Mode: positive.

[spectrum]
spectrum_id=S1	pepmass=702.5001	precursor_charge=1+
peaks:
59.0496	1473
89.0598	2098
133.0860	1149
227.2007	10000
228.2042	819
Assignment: Ion C34H72NO13+, likely [M+NH4]+ of C34H68O13; structure open. Confidence 0.96. Elutes at 155 s.
Assigned peaks: 227.2007 C14H27O2+ | 133.0860 C6H13O3+ | 89.0598 C4H9O2+ | 59.0496 C3H7O+
Ranked candidates for C34H68O13 [M+NH4]+: CCCCCCCCCCCC(=O)OCCOCCOCCOCCOCCOCCOCCOCCOCCOCCOCCO: 0.58 | none of these: 0.42

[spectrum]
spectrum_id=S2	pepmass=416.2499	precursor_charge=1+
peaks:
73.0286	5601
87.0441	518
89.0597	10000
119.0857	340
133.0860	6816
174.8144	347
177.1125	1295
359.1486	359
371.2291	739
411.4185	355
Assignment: Ion C17H38NO10+, likely [M+NH4]+ of C17H34O10; structure open. Confidence 0.90. Elutes at 159 s.
Assigned peaks: 371.2291 C16H35O9+ loss of CH3NO | 177.1125 C8H17O4+ | 133.0860 C6H13O3+ | 89.0597 C4H9O2+ | 87.0441 C4H7O2+ | 73.0286 C3H5O2+
Ranked candidates for C17H34O10 [M+NH4]+: O=COCCOCCOCCOCCOCCOCCOCCOCCO (in silico): 0.21 | none of these: 0.79

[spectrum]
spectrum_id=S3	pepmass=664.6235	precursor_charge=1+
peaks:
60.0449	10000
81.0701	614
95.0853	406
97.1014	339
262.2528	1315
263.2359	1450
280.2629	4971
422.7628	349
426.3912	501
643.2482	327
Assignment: Composition C42H82NO4+; not identified further. Confidence 0.97. Elutes at 162 s.
Assigned peaks: 280.2629 C18H34NO+ | 263.2359 C18H31O+ | 262.2528 C18H32N+ | 95.0853 C7H11+ | 81.0701 C6H9+ | 60.0449 C2H6NO+

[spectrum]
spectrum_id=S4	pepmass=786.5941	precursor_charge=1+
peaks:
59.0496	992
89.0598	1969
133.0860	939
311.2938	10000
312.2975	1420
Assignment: Ion C40H84NO13+, likely [M+NH4]+ of C40H80O13; structure open. Confidence 0.96. Elutes at 172 s.
Assigned peaks: 311.2938 C20H39O2+ | 133.0860 C6H13O3+ | 89.0598 C4H9O2+ | 59.0496 C3H7O+
Ranked candidates for C40H80O13 [M+NH4]+: CCCCCCCCCCCCCCCCCC(=O)OCCOCCOCCOCCOCCOCCOCCOCCOCCOCCOCCO: 0.55 | none of these: 0.45

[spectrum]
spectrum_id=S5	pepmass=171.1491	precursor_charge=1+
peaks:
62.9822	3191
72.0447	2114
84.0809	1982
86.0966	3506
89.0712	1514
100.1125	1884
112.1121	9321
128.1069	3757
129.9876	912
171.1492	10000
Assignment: Ion C9H19N2O+, likely [M+H]+ of C9H18N2O; structure open. Confidence 0.85. Elutes at 244 s.
Assigned peaks: 171.1492 precursor | 128.1069 C7H14NO+ loss of C2H5N | 112.1121 C7H14N+ loss of C2H5NO | 100.1125 C6H14N+ loss of C3H5NO | 89.0712 C3H9N2O+ loss of C6H10 | 86.0966 C5H12N+ loss of C4H7NO | 84.0809 C5H10N+ loss of C4H9NO | 72.0447 C3H6NO+ loss of C6H13N

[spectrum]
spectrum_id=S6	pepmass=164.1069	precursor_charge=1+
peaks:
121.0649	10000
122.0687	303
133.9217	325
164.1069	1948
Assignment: Composition C10H14NO+; not identified further. Confidence 0.98. Elutes at 264 s.
Assigned peaks: 164.1069 precursor | 121.0649 C8H9O+ loss of C2H5N

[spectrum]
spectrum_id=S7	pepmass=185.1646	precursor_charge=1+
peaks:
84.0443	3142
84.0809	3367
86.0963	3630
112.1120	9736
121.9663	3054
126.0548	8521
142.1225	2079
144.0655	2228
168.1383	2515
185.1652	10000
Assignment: Composition C10H21N2O+; not identified further. Confidence 0.99. Elutes at 285 s.
Assigned peaks: 185.1652 precursor | 168.1383 C10H18NO+ loss of NH3 | 142.1225 C8H16NO+ loss of C2H5N | 112.1120 C7H14N+ loss of C3H7NO | 86.0963 C5H12N+ loss of C5H9NO | 84.0809 C5H10N+ loss of C5H11NO | 84.0443 C4H6NO+ loss of C6H15N

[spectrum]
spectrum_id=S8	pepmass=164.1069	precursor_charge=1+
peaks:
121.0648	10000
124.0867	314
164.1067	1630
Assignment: Composition C10H14NO+; not identified further. Confidence 0.98. Elutes at 285 s.
Assigned peaks: 164.1067 precursor | 121.0648 C8H9O+ loss of C2H5N

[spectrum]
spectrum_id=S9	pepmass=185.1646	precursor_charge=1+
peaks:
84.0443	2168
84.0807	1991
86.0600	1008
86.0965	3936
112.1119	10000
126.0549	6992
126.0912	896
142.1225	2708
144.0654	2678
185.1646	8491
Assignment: Composition C10H21N2O+; not identified further. Confidence 0.99. Elutes at 315 s.
Assigned peaks: 185.1646 precursor | 142.1225 C8H16NO+ loss of C2H5N | 126.0912 C7H12NO+ loss of C3H9N | 112.1119 C7H14N+ loss of C3H7NO | 86.0965 C5H12N+ loss of C5H9NO | 86.0600 C4H8NO+ loss of C6H13N | 84.0807 C5H10N+ loss of C5H11NO | 84.0443 C4H6NO+ loss of C6H15N

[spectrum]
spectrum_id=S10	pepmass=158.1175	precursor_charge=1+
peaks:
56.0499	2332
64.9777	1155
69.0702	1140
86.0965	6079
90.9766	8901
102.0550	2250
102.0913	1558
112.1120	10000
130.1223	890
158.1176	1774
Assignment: Ion C8H16NO2+, likely [M+H]+ of C8H15NO2; structure open. Class: Carboxylic acids and derivatives. Confidence 0.90. Elutes at 343 s.
Assigned peaks: 158.1176 precursor | 130.1223 C7H16NO+ loss of CO | 112.1120 C7H14N+ loss of CH2O2 | 102.0913 C5H12NO+ loss of C3H4O | 102.0550 C4H8NO2+ loss of C4H8 | 86.0965 C5H12N+ loss of C3H4O2 | 69.0702 C5H9+ loss of C3H7NO2 | 56.0499 C3H6N+ loss of C5H10O2
Ranked candidates for C8H15NO2 [M+H]+: 2-(ethenylamino)-4-methylpentanoic acid, C=CNC(CC(C)C)C(=O)O: 0.07 | 2-methyl-4-(2-methylpropyl)-1,3-oxazolidin-5-one, CC(C)CC1NC(C)OC1=O: 0.07 | none of these: 0.86

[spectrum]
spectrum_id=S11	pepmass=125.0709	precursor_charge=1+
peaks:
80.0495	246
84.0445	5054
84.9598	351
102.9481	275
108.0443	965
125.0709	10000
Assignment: Composition C6H9N2O+; not identified further. Confidence 1.00. Elutes at 352 s.
Assigned peaks: 125.0709 precursor | 108.0443 C6H6NO+ loss of NH3 | 84.0445 C4H6NO+ loss of C2H3N | 80.0495 C5H6N+ loss of CH3NO

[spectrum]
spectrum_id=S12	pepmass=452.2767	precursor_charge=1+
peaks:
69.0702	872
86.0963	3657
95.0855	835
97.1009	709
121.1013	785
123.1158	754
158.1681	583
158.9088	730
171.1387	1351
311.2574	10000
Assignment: Lipid: LPE 16:1 (C21H42NO7P, [M+H]+). Elutes at 355 s.
Assigned peaks: 311.2574 C19H35O3+ loss of C2H8NO4P | 171.1387 C10H19O2+ | 123.1158 C9H15+ | 121.1013 C9H13+ | 97.1009 C7H13+ | 95.0855 C7H11+ | 69.0702 C5H9+

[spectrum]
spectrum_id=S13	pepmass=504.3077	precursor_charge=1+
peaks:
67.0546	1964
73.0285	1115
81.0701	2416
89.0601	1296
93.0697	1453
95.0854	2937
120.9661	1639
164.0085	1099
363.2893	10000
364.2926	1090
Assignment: Level 3: LPE 20:3 | C25H46NO7P | [M+H]+. The chain is known only by its carbons and double bonds. Elutes at 356 s.
Assigned peaks: 363.2893 C23H39O3+ loss of C2H8NO4P | 95.0854 C7H11+ | 93.0697 C7H9+ | 81.0701 C6H9+ | 73.0285 C3H5O2+ | 67.0546 C5H7+

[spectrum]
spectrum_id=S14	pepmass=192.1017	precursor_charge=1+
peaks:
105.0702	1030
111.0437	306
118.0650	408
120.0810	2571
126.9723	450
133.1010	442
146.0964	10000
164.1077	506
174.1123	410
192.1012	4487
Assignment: Composition C11H14NO2+; not identified further. Confidence 1.00. Elutes at 357 s.
Assigned peaks: 192.1012 precursor | 164.1077 C10H14NO+ loss of CO | 146.0964 C10H12N+ loss of CH2O2 | 133.1010 C10H13+ loss of CHNO2 | 120.0810 C8H10N+ loss of C3H4O2 | 118.0650 C8H8N+ loss of C3H6O2 | 105.0702 C8H9+ loss of C3H5NO2

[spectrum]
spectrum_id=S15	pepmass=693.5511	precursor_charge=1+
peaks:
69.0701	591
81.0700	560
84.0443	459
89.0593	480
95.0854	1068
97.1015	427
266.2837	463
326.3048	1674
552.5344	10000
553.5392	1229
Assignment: Ion C37H78N2O7P+, likely [M+H]+ of C37H77N2O7P; structure open. Class: Organic phosphoric acids and derivatives. Confidence 0.94. Elutes at 357 s.
Assigned peaks: 552.5344 C35H70NO3+ loss of C2H8NO4P | 326.3048 C20H40NO2+ | 266.2837 C18H36N+ | 97.1015 C7H13+ | 95.0854 C7H11+ | 84.0443 C4H6NO+ | 81.0700 C6H9+ | 69.0701 C5H9+

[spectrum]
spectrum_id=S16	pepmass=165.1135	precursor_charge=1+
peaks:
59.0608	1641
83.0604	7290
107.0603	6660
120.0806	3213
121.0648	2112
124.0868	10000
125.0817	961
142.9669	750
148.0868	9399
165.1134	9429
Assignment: Composition C8H13N4+; not identified further. Confidence 1.00. Elutes at 358 s.
Assigned peaks: 165.1134 precursor | 148.0868 C8H10N3+ loss of NH3 | 125.0817 C5H9N4+ loss of C3H4 | 124.0868 C6H10N3+ loss of C2H3N | 107.0603 C6H7N2+ loss of C2H6N2 | 83.0604 C4H7N2+ loss of C4H6N2 | 59.0608 C2H7N2+ loss of C6H6N2

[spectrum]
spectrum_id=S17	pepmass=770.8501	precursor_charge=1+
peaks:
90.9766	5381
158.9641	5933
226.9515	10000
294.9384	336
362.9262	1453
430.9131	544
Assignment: Unknown. Elutes at 360 s.

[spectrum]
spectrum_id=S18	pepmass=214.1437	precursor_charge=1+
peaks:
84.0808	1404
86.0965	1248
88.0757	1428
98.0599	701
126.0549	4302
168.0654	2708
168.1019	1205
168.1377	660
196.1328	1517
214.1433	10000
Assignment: Composition C11H20NO3+; not identified further. Confidence 0.99. Elutes at 368 s.
Assigned peaks: 214.1433 precursor | 196.1328 C11H18NO2+ loss of H2O | 168.1377 C10H18NO+ loss of CH2O2 | 168.1019 C9H14NO2+ loss of C2H6O | 126.0549 C6H8NO2+ loss of C5H12O | 98.0599 C5H8NO+ loss of C6H12O2 | 88.0757 C4H10NO+ loss of C7H10O2 | 86.0965 C5H12N+ loss of C6H8O3 | 84.0808 C5H10N+ loss of C6H10O3

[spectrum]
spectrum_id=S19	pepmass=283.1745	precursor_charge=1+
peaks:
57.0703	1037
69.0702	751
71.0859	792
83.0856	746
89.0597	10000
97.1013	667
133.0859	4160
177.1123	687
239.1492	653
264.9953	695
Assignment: Composition C12H27O7+; not identified further. Possibly formed in the source. Confidence 1.00. Elutes at 420 s.
Assigned peaks: 239.1492 C10H23O6+ loss of C2H4O | 177.1123 C8H17O4+ loss of C4H10O3 | 133.0859 C6H13O3+ loss of C6H14O4 | 97.1013 C7H13+ loss of C5H14O7 | 89.0597 C4H9O2+ loss of C8H18O5 | 83.0856 C6H11+ | 71.0859 C5H11+ | 69.0702 C5H9+ | 57.0703 C4H9+

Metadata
Instrument: Q Exactive
Study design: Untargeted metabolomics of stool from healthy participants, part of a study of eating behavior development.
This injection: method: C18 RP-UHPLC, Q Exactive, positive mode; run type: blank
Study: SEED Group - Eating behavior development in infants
Keywords: Metabolomics
Accession: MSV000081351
